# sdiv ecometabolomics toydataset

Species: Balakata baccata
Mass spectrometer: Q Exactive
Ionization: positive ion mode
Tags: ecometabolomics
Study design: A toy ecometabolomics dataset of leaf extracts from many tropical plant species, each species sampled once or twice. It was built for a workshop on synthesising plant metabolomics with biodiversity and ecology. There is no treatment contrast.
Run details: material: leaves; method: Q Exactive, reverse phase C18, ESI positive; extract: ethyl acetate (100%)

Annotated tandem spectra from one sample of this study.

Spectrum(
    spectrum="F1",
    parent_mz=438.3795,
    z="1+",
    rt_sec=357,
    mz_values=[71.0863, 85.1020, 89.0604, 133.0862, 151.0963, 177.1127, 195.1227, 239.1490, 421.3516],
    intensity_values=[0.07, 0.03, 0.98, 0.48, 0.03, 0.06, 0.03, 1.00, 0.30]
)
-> C23H52NO6+; most likely C23H48O6 as [M+NH4]+. No structure assigned. Likely class: Organooxygen compounds.
Chance of each structure for C23H48O6 [M+NH4]+: 2-[2-[2-[2-(2-tridecoxyethoxy)ethoxy]ethoxy]ethoxy]ethanol, CCCCCCCCCCCCCOCCOCCOCCOCCOCCO: 0.30; something else: 0.70
Annotated peaks: 421.3516 C23H49O6+ (NH3 lost); 239.1490 C10H23O6+; 71.0863 C5H11+

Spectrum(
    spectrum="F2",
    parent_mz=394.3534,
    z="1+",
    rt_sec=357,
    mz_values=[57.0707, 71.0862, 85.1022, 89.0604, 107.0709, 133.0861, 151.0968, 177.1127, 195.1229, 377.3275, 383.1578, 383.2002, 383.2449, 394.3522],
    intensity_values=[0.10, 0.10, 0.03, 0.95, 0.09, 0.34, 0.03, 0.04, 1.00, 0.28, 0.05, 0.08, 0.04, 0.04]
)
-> C21H48NO5+; most likely C21H44O5 as [M+NH4]+. No structure assigned. Likely class: Organooxygen compounds.
Chance of each structure for C21H44O5 [M+NH4]+: 2-[2-[2-(2-tridecoxyethoxy)ethoxy]ethoxy]ethanol, CCCCCCCCCCCCCOCCOCCOCCOCCO: 0.30; 2-[2-[2-[2-(11-methyldodecoxy)ethoxy]ethoxy]ethoxy]ethanol, CC(C)CCCCCCCCCCOCCOCCOCCOCCO: 0.05; something else: 0.65
Annotated peaks: 394.3522 C21H48NO5+ (precursor); 377.3275 C21H45O5+ (NH3 lost); 195.1229 C8H19O5+; 107.0709 C4H11O3+; 71.0862 C5H11+; 57.0707 C4H9+

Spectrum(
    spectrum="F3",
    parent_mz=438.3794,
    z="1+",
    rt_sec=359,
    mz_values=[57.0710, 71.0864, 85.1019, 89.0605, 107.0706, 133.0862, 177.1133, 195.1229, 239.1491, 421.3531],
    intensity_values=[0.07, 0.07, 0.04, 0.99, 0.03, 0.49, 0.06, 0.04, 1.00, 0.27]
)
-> C23H52NO6+; most likely C23H48O6 as [M+NH4]+. No structure assigned.
Chance of each structure for C23H48O6 [M+NH4]+: 2-[2-[2-[2-(2-tridecoxyethoxy)ethoxy]ethoxy]ethoxy]ethanol, CCCCCCCCCCCCCOCCOCCOCCOCCOCCO: 0.30; something else: 0.70
Annotated peaks: 421.3531 C23H49O6+ (NH3 lost); 239.1491 C10H23O6+; 195.1229 C8H19O5+; 85.1019 C6H13+; 71.0864 C5H11+; 57.0710 C4H9+

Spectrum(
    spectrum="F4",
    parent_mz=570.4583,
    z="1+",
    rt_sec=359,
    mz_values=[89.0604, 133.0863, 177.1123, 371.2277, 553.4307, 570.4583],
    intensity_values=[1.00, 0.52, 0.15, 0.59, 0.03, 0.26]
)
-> C29H64NO9+; most likely C29H60O9 as [M+NH4]+. No structure assigned. Likely class: Organooxygen compounds.
Chance of each structure for C29H60O9 [M+NH4]+: CCCCCCCCCCCC(C)OCCOCCOCCOCCOCCOCCOCCOCCO: 0.26; CCCCCCCCCCCCCOCCOCCOCCOCCOCCOCCOCCOCCO: 0.14; CCCCCCCCCCC(CC)OCCOCCOCCOCCOCCOCCOCCOCCO (in silico): 0.04; CCCCCCC(CCCCCC)OCCOCCOCCOCCOCCOCCOCCOCCO (in silico): 0.03; something else: 0.53
Annotated peaks: 570.4583 C29H64NO9+ (precursor); 371.2277 C16H35O9+; 177.1123 C8H17O4+; 133.0863 C6H13O3+; 89.0604 C4H9O2+

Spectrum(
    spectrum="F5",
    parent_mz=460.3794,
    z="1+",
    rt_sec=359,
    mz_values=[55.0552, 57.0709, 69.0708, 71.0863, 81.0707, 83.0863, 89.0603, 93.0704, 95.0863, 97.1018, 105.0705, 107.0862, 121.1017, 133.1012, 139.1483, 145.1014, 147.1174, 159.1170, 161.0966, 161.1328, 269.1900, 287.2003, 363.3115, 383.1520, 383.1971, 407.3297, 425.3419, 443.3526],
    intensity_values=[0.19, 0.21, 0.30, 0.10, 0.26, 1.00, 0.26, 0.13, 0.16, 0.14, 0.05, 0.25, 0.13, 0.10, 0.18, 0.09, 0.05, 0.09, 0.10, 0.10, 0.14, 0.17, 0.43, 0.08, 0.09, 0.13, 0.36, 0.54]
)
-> C29H50NO3+; most likely C29H46O3 as [M+NH4]+. No structure assigned.
Annotated peaks: 443.3526 C29H47O3+ (NH3 lost); 425.3419 C29H45O2+ (H2O + NH3 lost); 407.3297 C29H43O+ (2 H2O + NH3 lost); 287.2003 C19H27O2+; 161.1328 C12H17+; 161.0966 C11H13O+; 159.1170 C12H15+; 147.1174 C11H15+; 145.1014 C11H13+; 139.1483 C10H19+; 133.1012 C10H13+; 121.1017 C9H13+; 107.0862 C8H11+; 105.0705 C8H9+; 97.1018 C7H13+; 95.0863 C7H11+; 93.0704 C7H9+; 83.0863 C6H11+; 81.0707 C6H9+; 71.0863 C5H11+; 69.0708 C5H9+; 57.0709 C4H9+; 55.0552 C4H7+

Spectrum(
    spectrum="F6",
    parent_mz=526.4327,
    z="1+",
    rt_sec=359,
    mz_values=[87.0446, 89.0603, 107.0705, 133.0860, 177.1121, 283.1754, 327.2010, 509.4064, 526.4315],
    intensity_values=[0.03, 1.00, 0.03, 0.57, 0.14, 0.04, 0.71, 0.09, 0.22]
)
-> C27H60NO8+; most likely C27H56O8 as [M+NH4]+. No structure assigned. Likely class: Organooxygen compounds.
Chance of each structure for C27H56O8 [M+NH4]+: CCCCCCCCCCCCCOCCOCCOCCOCCOCCOCCOCCO: 0.19; CCCCCCCCCCCC(C)OCCOCCOCCOCCOCCOCCOCCO (in silico): 0.10; something else: 0.71
Annotated peaks: 526.4315 C27H60NO8+ (precursor); 509.4064 C27H57O8+ (NH3 lost); 327.2010 C14H31O8+

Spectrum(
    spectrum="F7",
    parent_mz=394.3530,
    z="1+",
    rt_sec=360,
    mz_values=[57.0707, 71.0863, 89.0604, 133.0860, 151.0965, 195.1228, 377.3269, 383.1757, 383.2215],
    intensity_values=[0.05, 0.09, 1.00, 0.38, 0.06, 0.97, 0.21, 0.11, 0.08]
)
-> C21H48NO5+; most likely C21H44O5 as [M+NH4]+. No structure assigned. Likely class: Organooxygen compounds.
Chance of each structure for C21H44O5 [M+NH4]+: 2-[2-[2-(2-tridecoxyethoxy)ethoxy]ethoxy]ethanol, CCCCCCCCCCCCCOCCOCCOCCOCCO: 0.30; 2-[2-[2-[2-(11-methyldodecoxy)ethoxy]ethoxy]ethoxy]ethanol, CC(C)CCCCCCCCCCOCCOCCOCCOCCO: 0.05; something else: 0.65
Annotated peaks: 377.3269 C21H45O5+ (NH3 lost); 195.1228 C8H19O5+; 151.0965 C6H15O4+; 71.0863 C5H11+; 57.0707 C4H9+

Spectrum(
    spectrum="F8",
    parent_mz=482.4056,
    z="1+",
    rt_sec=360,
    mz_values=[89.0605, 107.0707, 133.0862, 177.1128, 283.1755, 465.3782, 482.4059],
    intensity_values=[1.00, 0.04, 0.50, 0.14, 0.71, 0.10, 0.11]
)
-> C25H56NO7+; most likely C25H52O7 as [M+NH4]+. No structure assigned. Likely class: Organooxygen compounds.
Chance of each structure for C25H52O7 [M+NH4]+: CCCCCCCCCCCCCOCCOCCOCCOCCOCCOCCO: 0.28; CCCCCCCCCCCC(C)OCCOCCOCCOCCOCCOCCO (in silico): 0.06; something else: 0.66
Annotated peaks: 482.4059 C25H56NO7+ (precursor); 465.3782 C25H53O7+ (NH3 lost); 283.1755 C12H27O7+
